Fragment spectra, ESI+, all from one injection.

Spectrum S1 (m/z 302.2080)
• 70.0655:9 (C4H8N+)
• 72.0811:57 (C4H10N+)
• 84.0810:5 (C5H10N+)
• 85.0286:4 (C4H5O2+)
• 86.0966:21 (C5H12N+)
• 98.0965:3
• 100.0758:4
• 109.0650:6 (C7H9O+ loss of C7H19N3O3)
• 119.0856:4 (C9H11+ loss of C5H17N3O4)
• 122.0271:3
• 129.1026:4
• 130.0504:4
• 132.1023:10 (C6H14NO2+ loss of C8H14N2O2)
• 137.0603:8 (C8H9O2+ loss of C6H19N3O2)
• 143.1183:100 (C7H15N2O+ loss of C7H13NO3)
• 144.1023:13 (C7H14NO2+ loss of C7H14N2O2)
• 144.1216:9
• 171.0453:4
• 171.1132:36 (C8H15N2O2+ loss of C6H13NO2)
• 172.0430:4
• 215.0850:4
• 240.0326:4
• 244.0277:18
• 268.0277:9
• 285.1237:4
• 286.0383:11
Interpretation: C14H28N3O4+; most likely C14H27N3O4 as [M+H]+. No structure assigned. tR 2.1 min.
Chance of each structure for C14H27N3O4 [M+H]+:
  Ala-Val-Ile, CCC(C)C(NC(=O)C(NC(=O)C(C)N)C(C)C)C(=O)O (0.17)
  Ala-Val-Leu, CC(C)CC(NC(=O)C(NC(=O)C(C)N)C(C)C)C(=O)O (0.12)
  other (0.71)

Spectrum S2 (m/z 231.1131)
• 74.0240:5 (C2H4NO2+ loss of C11H11N)
• 130.0655:17 (C9H8N+ indolylmethyl (quinolinium))
• 144.0811:7 (C10H10N+ loss of C3H5NO2)
• 146.0604:11 (C9H8NO+ loss of C4H7NO)
• 154.0654:6 (C11H8N+ loss of C2H7NO2)
• 158.0966:100 (C11H12N+ loss of C2H3NO2)
• 159.0999:12
• 168.0810:16 (C12H10N+ loss of CH5NO2)
• 188.0711:30 (C11H10NO2+ loss of C2H5N)
• 189.0744:4
• 214.0866:31 (C13H12NO2+ loss of NH3)
• 215.0898:5
• 231.1130:19 (C13H15N2O2+ precursor)
Interpretation: [M+H]+ of Tetrahydroharman-3-carboxylic acid (C13H14N2O2); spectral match. CC1NC(C(=O)O)Cc2c1[nH]c1ccccc21. Compound class: Alkaloids and derivatives / Harmala alkaloids. tR 2.2 min.

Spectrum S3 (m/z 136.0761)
• 55.9349:10
• 73.0652:3
• 80.0417:3
• 81.0700:5 (C6H9+ loss of C2HNO)
• 88.9686:4
• 91.0543:100 (C7H7+ loss of CH3NO)
• 92.0578:7
• 93.0700:7 (C7H9+ loss of HNCO)
• 95.0605:4
• 105.0698:3
• 109.0765:4
• 110.0605:4
• 118.0651:6 (C8H8N+ loss of H2O)
• 120.0446:4
• 121.0651:60
• 128.9511:10
• 136.0762:32 (C8H10NO+ precursor)
Interpretation: Ion formula C8H10NO+; adduct and structure open. May be an in-source fragment. tR 1.9 min.

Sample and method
Species: Homo sapiens
Mass spectrometer: Q Exactive
Preparation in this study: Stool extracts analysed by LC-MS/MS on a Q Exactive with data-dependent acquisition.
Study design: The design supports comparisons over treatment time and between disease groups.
Material: feces
Clinical group: inflammatory bowel disease
Time: week 0
Title: Untargeted Metabolomics Samples UCSD
